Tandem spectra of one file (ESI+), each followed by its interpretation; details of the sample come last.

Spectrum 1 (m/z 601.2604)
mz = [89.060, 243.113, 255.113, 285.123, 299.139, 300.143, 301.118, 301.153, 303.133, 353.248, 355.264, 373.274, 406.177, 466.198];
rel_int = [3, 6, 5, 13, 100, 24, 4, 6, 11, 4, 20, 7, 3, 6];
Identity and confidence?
Not annotated. Eluted at 179 s.

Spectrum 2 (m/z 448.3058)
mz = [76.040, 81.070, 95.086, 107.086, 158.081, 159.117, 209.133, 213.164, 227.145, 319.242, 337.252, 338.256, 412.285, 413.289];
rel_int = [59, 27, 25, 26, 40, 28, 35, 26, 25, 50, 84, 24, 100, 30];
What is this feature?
Neutral formula C26H43NO6 ([M+H-H2O]+); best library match glycocholic acid, SMILES CC(CCC(=O)NCC(=O)O)C1CCC2C3C(O)CC4CC(O)CCC4(C)C3CC(O)C12C. Eluted at 181 s.
Assigned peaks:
  76.040 C2H6NO2+
  81.070 C6H9+
  95.086 C7H11+
  107.086 C8H11+
  158.081 C7H12NO3+ from *C(C)CCC(=O)NCC(=O)O
  159.117 C12H15+
  209.133 C16H17+
  213.164 C16H21+
  319.242 C24H31+ loss of C2H11NO5
  337.252 C24H33O+ loss of C2H9NO4
  412.285 C26H38NO3+ loss of 2 H2O

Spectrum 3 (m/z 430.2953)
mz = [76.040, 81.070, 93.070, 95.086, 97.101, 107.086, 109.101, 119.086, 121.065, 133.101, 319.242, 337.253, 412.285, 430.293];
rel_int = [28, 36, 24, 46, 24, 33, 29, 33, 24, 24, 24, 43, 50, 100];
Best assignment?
Ion formula C26H40NO4+; adduct and structure open. (p = 0.99). Eluted at 181 s.
Assigned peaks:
  76.040 C2H6NO2+
  81.070 C6H9+
  93.070 C7H9+
  95.086 C7H11+
  97.101 C7H13+
  107.086 C8H11+
  109.101 C8H13+
  119.086 C9H11+
  121.065 C8H9O+
  133.101 C10H13+
  319.242 C24H31+ loss of C2H9NO4
  337.253 C24H33O+ loss of C2H7NO3
  412.285 C26H38NO3+ loss of H2O
  430.293 C26H40NO4+ precursor

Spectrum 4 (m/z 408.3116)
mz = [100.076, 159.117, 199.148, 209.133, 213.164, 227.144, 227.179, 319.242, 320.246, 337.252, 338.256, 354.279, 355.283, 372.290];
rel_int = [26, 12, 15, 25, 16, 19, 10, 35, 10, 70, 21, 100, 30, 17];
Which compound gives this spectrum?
Level 3: related to the [M+H]+ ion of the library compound, CC(CCC(=O)OCCN)C1CCC2C3C(O)CC4CC(O)CCC4(C)C3CC(O)C12C, with -C2H4O (-44.0262 Da). Ion C24H42NO4+, neutral C24H41NO4. Treat the relationship as a lead only. Eluted at 182 s.
Assigned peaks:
  100.076 C5H10NO+
  159.117 C12H15+
  199.148 C15H19+
  209.133 C16H17+ loss of C8H25NO4
  213.164 C16H21+ loss of C8H21NO4
  319.242 C24H31+ loss of H11NO4
  337.252 C24H33O+ loss of H9NO3
  354.279 C24H36NO+ loss of 3 H2O
  372.290 C24H38NO2+ loss of 2 H2O

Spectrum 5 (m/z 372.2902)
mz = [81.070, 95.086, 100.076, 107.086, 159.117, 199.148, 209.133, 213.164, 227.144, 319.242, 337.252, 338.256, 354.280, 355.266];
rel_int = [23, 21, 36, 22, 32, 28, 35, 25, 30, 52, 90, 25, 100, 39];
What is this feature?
Ion formula C24H38NO2+; adduct and structure open. Class: Steroids and steroid derivatives. (p = 1.00). Eluted at 182 s.
Assigned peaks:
  81.070 C6H9+
  95.086 C7H11+
  100.076 C5H10NO+
  107.086 C8H11+
  159.117 C12H15+
  199.148 C15H19+ loss of C9H19NO2
  213.164 C16H21+ loss of C8H17NO2
  227.144 C16H19O+ loss of C8H19NO
  319.242 C24H31+ loss of 2 H2O + NH3
  337.252 C24H33O+ loss of H2O + NH3
  354.280 C24H36NO+ loss of H2O
  355.266 C24H35O2+ loss of NH3

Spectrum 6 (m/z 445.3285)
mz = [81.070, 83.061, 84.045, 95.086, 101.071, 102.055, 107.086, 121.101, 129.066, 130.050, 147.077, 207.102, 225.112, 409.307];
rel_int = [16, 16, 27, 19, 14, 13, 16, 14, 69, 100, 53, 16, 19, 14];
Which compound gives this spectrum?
Ion C23H45N2O6+, likely [M+H]+ of C23H44N2O6; structure open. (p = 0.91). Eluted at 182 s.
Assigned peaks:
  81.070 C6H9+
  83.061 C4H7N2+
  84.045 C4H6NO+
  95.086 C7H11+
  101.071 C4H9N2O+
  102.055 C4H8NO2+
  107.086 C8H11+
  121.101 C9H13+
  129.066 C5H9N2O2+
  130.050 C5H8NO3+
  147.077 C5H11N2O3+
  207.102 C12H15O3+
  225.112 C12H17O4+
  409.307 C23H41N2O4+ loss of 2 H2O

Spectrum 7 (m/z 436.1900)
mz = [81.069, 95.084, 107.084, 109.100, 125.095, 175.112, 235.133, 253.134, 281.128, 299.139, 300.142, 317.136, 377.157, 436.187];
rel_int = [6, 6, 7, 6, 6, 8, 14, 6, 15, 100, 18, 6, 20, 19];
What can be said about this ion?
Not annotated. Eluted at 185 s.

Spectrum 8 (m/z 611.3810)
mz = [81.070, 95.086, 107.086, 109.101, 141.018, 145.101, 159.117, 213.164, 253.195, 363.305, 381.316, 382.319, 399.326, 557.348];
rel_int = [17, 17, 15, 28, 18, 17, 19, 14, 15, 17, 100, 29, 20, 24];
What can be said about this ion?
Ion formula C33H55O10+; adduct and structure open. Class: Steroids and steroid derivatives. (p = 0.93). Eluted at 186 s.
Assigned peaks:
  81.070 C6H9+
  95.086 C7H11+
  107.086 C8H11+
  109.101 C8H13+
  141.018 C6H5O4+
  145.101 C11H13+
  159.117 C12H15+
  213.164 C16H21+
  253.195 C19H25+
  381.316 C27H41O+
  399.326 C27H43O2+
  557.348 C33H49O7+ loss of 3 H2O

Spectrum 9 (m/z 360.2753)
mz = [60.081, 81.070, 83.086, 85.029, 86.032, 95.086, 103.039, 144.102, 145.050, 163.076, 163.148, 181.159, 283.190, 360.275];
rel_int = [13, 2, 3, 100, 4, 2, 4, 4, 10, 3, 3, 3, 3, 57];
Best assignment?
acylcarnitine; CAR 12:0;O; C19H37NO5; [M+H]+. Eluted at 186 s.
Assigned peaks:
  60.081 C3H10N+
  85.029 C4H5O2+
  145.050 C6H9O4+
  360.275 C19H38NO5+ precursor

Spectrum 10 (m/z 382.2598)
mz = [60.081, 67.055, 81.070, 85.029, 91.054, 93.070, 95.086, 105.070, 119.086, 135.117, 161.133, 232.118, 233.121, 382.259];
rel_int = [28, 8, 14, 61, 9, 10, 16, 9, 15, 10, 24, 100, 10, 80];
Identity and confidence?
Level 3: CAR 14:3;O | C21H35NO5 | [M+H]+. Eluted at 186 s.
Assigned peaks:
  60.081 C3H10N+
  67.055 C5H7+
  81.070 C6H9+
  85.029 C4H5O2+
  91.054 C7H7+
  93.070 C7H9+
  95.086 C7H11+
  105.070 C8H9+
  119.086 C9H11+
  135.117 C10H15+
  161.133 C12H17+
  232.118 C10H18NO5+ loss of C11H18
  382.259 C21H36NO5+ precursor

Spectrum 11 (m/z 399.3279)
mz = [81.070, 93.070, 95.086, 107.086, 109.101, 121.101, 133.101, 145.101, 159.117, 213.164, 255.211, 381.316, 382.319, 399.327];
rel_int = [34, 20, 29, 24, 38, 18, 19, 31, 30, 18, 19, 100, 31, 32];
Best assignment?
Tentative composition C27H43O2+. (p = 0.80). Eluted at 187 s.
Assigned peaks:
  81.070 C6H9+
  93.070 C7H9+
  95.086 C7H11+
  107.086 C8H11+
  109.101 C8H13+
  121.101 C9H13+
  133.101 C10H13+
  145.101 C11H13+
  159.117 C12H15+
  213.164 C16H21+ loss of C11H22O2
  255.211 C19H27+ loss of C8H16O2
  381.316 C27H41O+ loss of H2O
  399.327 C27H43O2+ precursor

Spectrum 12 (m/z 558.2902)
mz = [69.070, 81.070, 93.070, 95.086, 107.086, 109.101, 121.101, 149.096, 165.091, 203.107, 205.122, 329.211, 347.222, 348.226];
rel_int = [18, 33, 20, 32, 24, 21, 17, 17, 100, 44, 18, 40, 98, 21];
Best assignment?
Ion C27H44NO11+, likely [M+NH4]+ of C27H40O11; structure open. (p = 0.91). Eluted at 187 s.
Assigned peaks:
  69.070 C5H9+
  81.070 C6H9+
  93.070 C7H9+
  95.086 C7H11+
  107.086 C8H11+
  109.101 C8H13+
  121.101 C9H13+
  149.096 C10H13O+
  165.091 C10H13O2+
  203.107 C13H15O2+
  205.122 C13H17O2+
  329.211 C21H29O3+
  347.222 C21H31O4+

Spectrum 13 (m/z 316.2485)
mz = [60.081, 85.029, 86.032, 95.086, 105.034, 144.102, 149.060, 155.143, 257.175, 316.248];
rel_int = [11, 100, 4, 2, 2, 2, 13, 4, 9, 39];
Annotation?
CAR 10:0, C17H33NO4, [M+H]+ (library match). Eluted at 187 s.
Assigned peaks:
  60.081 C3H10N+
  85.029 C4H5O2+
  95.086 C7H11+
  144.102 C7H14NO2+ loss of C10H20O2
  155.143 C10H19O+ loss of C7H15NO3
  257.175 C14H25O4+ loss of C3H9N
  316.248 C17H34NO4+ precursor

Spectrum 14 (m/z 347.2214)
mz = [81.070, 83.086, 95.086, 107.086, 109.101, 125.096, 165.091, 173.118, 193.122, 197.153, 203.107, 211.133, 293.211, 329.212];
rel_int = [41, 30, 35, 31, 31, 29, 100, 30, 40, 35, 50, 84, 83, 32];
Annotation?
Ion formula C21H31O4+; adduct and structure open. (p = 0.98) May be an in-source fragment of scan 12. Eluted at 188 s.
Assigned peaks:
  81.070 C6H9+
  83.086 C6H11+
  95.086 C7H11+
  107.086 C8H11+
  109.101 C8H13+
  125.096 C8H13O+
  165.091 C10H13O2+ loss of C11H18O2
  173.118 C9H17O3+ loss of C12H14O
  193.122 C12H17O2+ loss of C9H14O2
  197.153 C12H21O2+ loss of C9H10O2
  203.107 C13H15O2+ loss of C8H16O2
  211.133 C12H19O3+ loss of C9H12O
  293.211 C18H29O3+ loss of C3H2O
  329.212 C21H29O3+ loss of H2O

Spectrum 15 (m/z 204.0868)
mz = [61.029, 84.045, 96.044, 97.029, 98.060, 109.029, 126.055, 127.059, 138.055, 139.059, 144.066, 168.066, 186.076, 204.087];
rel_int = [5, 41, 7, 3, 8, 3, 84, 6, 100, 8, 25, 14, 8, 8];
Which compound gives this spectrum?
Ion formula C8H14NO5+; adduct and structure open. Class: Organooxygen compounds. Possibly formed in the source. (p = 1.00). Eluted at 189 s.
Assigned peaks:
  61.029 C2H5O2+ loss of C6H9NO3
  84.045 C4H6NO+ loss of C4H8O4
  96.044 C5H6NO+ loss of C3H8O4
  98.060 C5H8NO+ loss of C3H6O4
  126.055 C6H8NO2+ loss of C2H6O3
  138.055 C7H8NO2+ loss of CH6O3
  144.066 C6H10NO3+ loss of C2H4O2
  168.066 C8H10NO3+ loss of 2 H2O
  186.076 C8H12NO4+ loss of H2O
  204.087 C8H14NO5+ precursor

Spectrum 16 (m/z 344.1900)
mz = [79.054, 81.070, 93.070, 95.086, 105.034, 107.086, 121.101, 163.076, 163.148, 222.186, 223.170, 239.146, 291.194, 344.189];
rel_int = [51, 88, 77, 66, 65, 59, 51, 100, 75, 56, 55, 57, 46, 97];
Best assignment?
Ion formula C17H30NO4S+; adduct and structure open. (p = 0.96). Eluted at 189 s.
Assigned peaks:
  79.054 C6H7+
  81.070 C6H9+
  93.070 C7H9+
  95.086 C7H11+
  105.034 C7H5O+
  107.086 C8H11+
  121.101 C9H13+
  163.076 C10H11O2+ loss of C7H19NO2S
  163.148 C12H19+ loss of C5H11NO4S
  222.186 C14H24NO+ loss of C3H6O3S
  223.170 C14H23O2+ loss of C3H7NO2S
  239.146 C14H23OS+ loss of C3H7NO3
  344.189 C17H30NO4S+ precursor

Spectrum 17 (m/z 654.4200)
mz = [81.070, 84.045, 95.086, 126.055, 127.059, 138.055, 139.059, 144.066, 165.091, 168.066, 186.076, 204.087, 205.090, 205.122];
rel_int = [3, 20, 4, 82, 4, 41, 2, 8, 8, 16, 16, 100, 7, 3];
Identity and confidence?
Ion formula C35H60NO10+; adduct and structure open. (p = 0.94). Eluted at 190 s.
Assigned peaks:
  84.045 C4H6NO+
  126.055 C6H8NO2+
  138.055 C7H8NO2+
  144.066 C6H10NO3+
  165.091 C10H13O2+
  168.066 C8H10NO3+
  186.076 C8H12NO4+
  204.087 C8H14NO5+

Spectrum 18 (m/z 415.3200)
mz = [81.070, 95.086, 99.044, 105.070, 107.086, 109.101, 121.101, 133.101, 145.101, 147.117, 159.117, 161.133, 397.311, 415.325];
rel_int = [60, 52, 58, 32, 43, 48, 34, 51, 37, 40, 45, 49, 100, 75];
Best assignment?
Level 3: related to the [M+H-H2O]+ ion of cholestan-6-oxo-3,5-diol (LMST01010126), CC(C)CCCC(C)C1CCC2C3CC(=O)C4(O)CC(O)CCC4(C)C3CCC12C, with +O -H2 (+13.9793 Da). Ion formula C27H43O3+. The link is tentative. Eluted at 191 s.
Assigned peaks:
  81.070 C6H9+
  95.086 C7H11+
  105.070 C8H9+
  107.086 C8H11+
  109.101 C8H13+
  121.101 C9H13+
  133.101 C10H13+
  145.101 C11H13+
  147.117 C11H15+
  159.117 C12H15+
  161.133 C12H17+
  397.311 C27H41O2+ loss of H2O
  415.325 C27H43O3+ precursor

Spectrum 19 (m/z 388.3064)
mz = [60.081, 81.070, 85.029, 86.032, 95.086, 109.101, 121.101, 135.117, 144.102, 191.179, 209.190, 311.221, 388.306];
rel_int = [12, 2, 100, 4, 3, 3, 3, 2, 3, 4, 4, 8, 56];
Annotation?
Fragments are those of a acylcarnitine. Mass fits CAR 14:0;O, C21H41NO5, as [M+H]+. The places of the oxygens and of any double bond are not determined. Eluted at 191 s.
Assigned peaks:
  60.081 C3H10N+
  85.029 C4H5O2+
  209.190 C14H25O+ loss of C7H17NO4
  311.221 C18H31O4+ loss of C3H11NO
  388.306 C21H42NO5+ precursor

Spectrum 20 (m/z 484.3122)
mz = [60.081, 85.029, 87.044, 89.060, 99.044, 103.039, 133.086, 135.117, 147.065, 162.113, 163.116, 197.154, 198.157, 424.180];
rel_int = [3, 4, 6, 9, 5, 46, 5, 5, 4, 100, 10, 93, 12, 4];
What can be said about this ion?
Ion formula C22H46NO10+; adduct and structure open. (p = 0.94). Eluted at 193 s.
Assigned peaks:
  87.044 C4H7O2+
  89.060 C4H9O2+
  99.044 C5H7O2+
  103.039 C4H7O3+
  133.086 C6H13O3+
  135.117 C10H15+
  147.065 C6H11O4+
  162.113 C7H16NO3+
  197.154 C12H21O2+

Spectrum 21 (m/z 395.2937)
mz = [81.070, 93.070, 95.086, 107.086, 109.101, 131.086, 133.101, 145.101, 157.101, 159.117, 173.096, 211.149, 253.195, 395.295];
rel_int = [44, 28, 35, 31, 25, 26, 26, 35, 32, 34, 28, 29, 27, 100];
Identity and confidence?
Ion formula C27H39O2+; adduct and structure open. Class: Steroids and steroid derivatives. (p = 1.00). Eluted at 194 s.
Assigned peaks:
  81.070 C6H9+
  93.070 C7H9+
  95.086 C7H11+
  107.086 C8H11+
  109.101 C8H13+
  131.086 C10H11+
  133.101 C10H13+
  145.101 C11H13+
  157.101 C12H13+
  159.117 C12H15+
  173.096 C12H13O+
  211.149 C16H19+ loss of C11H20O2
  253.195 C19H25+ loss of C8H14O2
  395.295 C27H39O2+ precursor

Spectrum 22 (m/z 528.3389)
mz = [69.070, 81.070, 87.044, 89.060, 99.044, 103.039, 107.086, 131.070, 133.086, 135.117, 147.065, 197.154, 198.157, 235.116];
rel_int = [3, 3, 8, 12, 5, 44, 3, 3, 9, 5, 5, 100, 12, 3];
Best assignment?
Ion C24H50NO11+, likely [M+NH4]+ of C24H46O11; structure open. (p = 0.94). Eluted at 194 s.
Assigned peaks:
  87.044 C4H7O2+
  89.060 C4H9O2+
  99.044 C5H7O2+
  103.039 C4H7O3+
  133.086 C6H13O3+
  135.117 C10H15+
  147.065 C6H11O4+
  197.154 C12H21O2+

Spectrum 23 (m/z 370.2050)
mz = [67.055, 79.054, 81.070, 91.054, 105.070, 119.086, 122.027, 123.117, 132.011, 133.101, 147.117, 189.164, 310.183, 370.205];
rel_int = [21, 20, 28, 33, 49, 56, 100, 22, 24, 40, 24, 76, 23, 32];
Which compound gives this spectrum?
Ion formula C19H32NO4S+; adduct and structure open. (p = 0.99). Eluted at 195 s.
Assigned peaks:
  67.055 C5H7+
  79.054 C6H7+
  81.070 C6H9+
  91.054 C7H7+
  105.070 C8H9+
  119.086 C9H11+
  122.027 C3H8NO2S+
  123.117 C9H15+
  132.011 C4H6NO2S+
  133.101 C10H13+
  147.117 C11H15+
  189.164 C14H21+ loss of C5H11NO4S
  310.183 C17H28NO2S+ loss of C2H4O2
  370.205 C19H32NO4S+ precursor

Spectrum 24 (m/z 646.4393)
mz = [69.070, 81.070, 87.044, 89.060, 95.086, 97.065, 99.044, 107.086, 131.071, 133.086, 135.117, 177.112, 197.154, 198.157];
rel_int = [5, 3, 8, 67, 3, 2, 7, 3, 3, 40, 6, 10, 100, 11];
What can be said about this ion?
Ion C30H64NO13+, likely [M+NH4]+ of C30H60O13; structure open. (p = 0.97). Eluted at 195 s.
Assigned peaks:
  69.070 C5H9+
  87.044 C4H7O2+
  89.060 C4H9O2+
  99.044 C5H7O2+
  133.086 C6H13O3+
  135.117 C10H15+
  177.112 C8H17O4+
  197.154 C12H21O2+
Ranked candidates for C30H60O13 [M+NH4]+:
  O=C(CCCCCCCCCO)OCCOCCOCCOCCOCCOCCOCCOCCOCCOCCO (in silico), p=0.12
  other, p=0.88

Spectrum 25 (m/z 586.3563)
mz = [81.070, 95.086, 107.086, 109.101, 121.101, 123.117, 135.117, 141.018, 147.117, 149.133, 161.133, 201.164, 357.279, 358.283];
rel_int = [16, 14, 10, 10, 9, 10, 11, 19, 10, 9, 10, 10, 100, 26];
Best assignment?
Ion C30H52NO10+, likely [M+NH4]+ of C30H48O10; structure open. Class: Steroids and steroid derivatives. (p = 0.96). Eluted at 195 s.
Assigned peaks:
  81.070 C6H9+
  95.086 C7H11+
  107.086 C8H11+
  109.101 C8H13+
  121.101 C9H13+
  123.117 C9H15+
  135.117 C10H15+
  141.018 C6H5O4+
  147.117 C11H15+
  149.133 C11H17+
  161.133 C12H17+
  201.164 C15H21+
  357.279 C24H37O2+
Ranked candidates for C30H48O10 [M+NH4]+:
  CC(CCC(=O)O)C1CCC2C3C(O)CC4CC(OC5OC(C(=O)O)C(O)C(O)C5O)CCC4(C)C3CCC12C, p=0.14
  chenodeoxycholoyl-24-O-(beta-glucuronate), CC(CCC(=O)OC1OC(C(=O)O)C(O)C(O)C1O)C1CCC2C3C(O)CC4CC(O)CCC4(C)C3CCC12C, p=0.11
  hyodeoxycholate 6-O-(beta-glucuronate), CC(CCC(=O)O)C1CCC2C3CC(OC4OC(C(=O)O)C(O)C(O)C4O)C4CC(O)CCC4(C)C3CCC12C, p=0.06
  deoxycholic acid 3-glucuronide, CC(CCC(=O)O)C1CCC2C3CCC4CC(OC5OC(C(=O)O)C(O)C(O)C5O)CCC4(C)C3CC(O)C12C, p=0.05
  other, p=0.64

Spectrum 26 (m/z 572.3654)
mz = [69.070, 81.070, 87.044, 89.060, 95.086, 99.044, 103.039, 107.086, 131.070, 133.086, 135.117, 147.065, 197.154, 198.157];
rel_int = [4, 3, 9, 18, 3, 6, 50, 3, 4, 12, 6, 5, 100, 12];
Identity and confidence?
Ion C26H54NO12+, likely [M+NH4]+ of C26H50O12; structure open. (p = 0.99). Eluted at 196 s.
Assigned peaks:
  69.070 C5H9+
  87.044 C4H7O2+
  89.060 C4H9O2+
  99.044 C5H7O2+
  103.039 C4H7O3+
  131.070 C6H11O3+
  133.086 C6H13O3+
  135.117 C10H15+
  147.065 C6H11O4+
  197.154 C12H21O2+

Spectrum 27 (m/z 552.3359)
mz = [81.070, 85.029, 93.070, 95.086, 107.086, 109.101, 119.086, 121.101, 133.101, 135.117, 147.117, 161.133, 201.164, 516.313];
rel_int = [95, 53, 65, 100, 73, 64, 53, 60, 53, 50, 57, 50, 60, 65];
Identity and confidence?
Ion formula C30H50NO6S+; adduct and structure open. Class: Steroids and steroid derivatives. (p = 0.94). Eluted at 196 s.
Assigned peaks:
  81.070 C6H9+
  85.029 C4H5O2+
  93.070 C7H9+
  95.086 C7H11+
  107.086 C8H11+
  109.101 C8H13+
  119.086 C9H11+
  121.101 C9H13+
  133.101 C10H13+
  135.117 C10H15+
  147.117 C11H15+
  161.133 C12H17+
  201.164 C15H21+
  516.313 C30H46NO4S+ loss of 2 H2O

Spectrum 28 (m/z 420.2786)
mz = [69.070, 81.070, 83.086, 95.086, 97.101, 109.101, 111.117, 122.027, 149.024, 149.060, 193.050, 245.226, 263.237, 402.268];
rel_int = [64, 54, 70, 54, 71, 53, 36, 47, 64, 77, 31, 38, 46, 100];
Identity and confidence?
Ion C21H42NO5S+, likely [M+H]+ of C21H41NO5S; structure open. (p = 0.96). Eluted at 196 s.
Assigned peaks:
  69.070 C5H9+
  81.070 C6H9+
  83.086 C6H11+
  95.086 C7H11+
  97.101 C7H13+
  109.101 C8H13+
  111.117 C8H15+
  122.027 C3H8NO2S+
  149.024 C8H5O3+
  149.060 C9H9O2+
  245.226 C18H29+ loss of C3H13NO5S
  263.237 C18H31O+ loss of C3H11NO4S
  402.268 C21H40NO4S+ loss of H2O

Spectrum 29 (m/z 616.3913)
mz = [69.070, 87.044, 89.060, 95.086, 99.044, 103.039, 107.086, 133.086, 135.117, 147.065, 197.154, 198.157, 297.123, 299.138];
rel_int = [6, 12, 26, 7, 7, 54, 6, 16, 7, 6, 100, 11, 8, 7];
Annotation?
Ion C28H58NO13+, likely [M+NH4]+ of C28H54O13; structure open. (p = 0.96). Eluted at 197 s.
Assigned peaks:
  69.070 C5H9+
  87.044 C4H7O2+
  89.060 C4H9O2+
  95.086 C7H11+
  99.044 C5H7O2+
  103.039 C4H7O3+
  107.086 C8H11+
  133.086 C6H13O3+
  135.117 C10H15+
  147.065 C6H11O4+
  197.154 C12H21O2+

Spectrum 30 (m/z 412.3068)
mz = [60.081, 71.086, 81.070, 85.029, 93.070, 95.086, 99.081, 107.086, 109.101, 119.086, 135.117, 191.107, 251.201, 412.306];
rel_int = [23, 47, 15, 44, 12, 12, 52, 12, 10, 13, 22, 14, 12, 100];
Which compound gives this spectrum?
Lipid: CAR 16:2;O (C23H41NO5, [M+H]+). Eluted at 199 s.
Assigned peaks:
  60.081 C3H10N+
  71.086 C5H11+
  81.070 C6H9+
  85.029 C4H5O2+
  93.070 C7H9+
  95.086 C7H11+
  99.081 C6H11O+
  107.086 C8H11+
  109.101 C8H13+
  119.086 C9H11+
  135.117 C10H15+
  191.107 C12H15O2+
  251.201 C16H27O2+ loss of C7H15NO3
  412.306 C23H42NO5+ precursor

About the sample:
Species: Homo sapiens
MS platform: Q Exactive
Study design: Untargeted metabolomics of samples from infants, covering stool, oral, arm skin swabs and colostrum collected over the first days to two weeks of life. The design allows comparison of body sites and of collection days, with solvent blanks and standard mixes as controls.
Sample metadata: method: C18 reverse phase, positive ESI, Q Exactive; time: day 7; extract: ethanol-water (9:1); material: feces
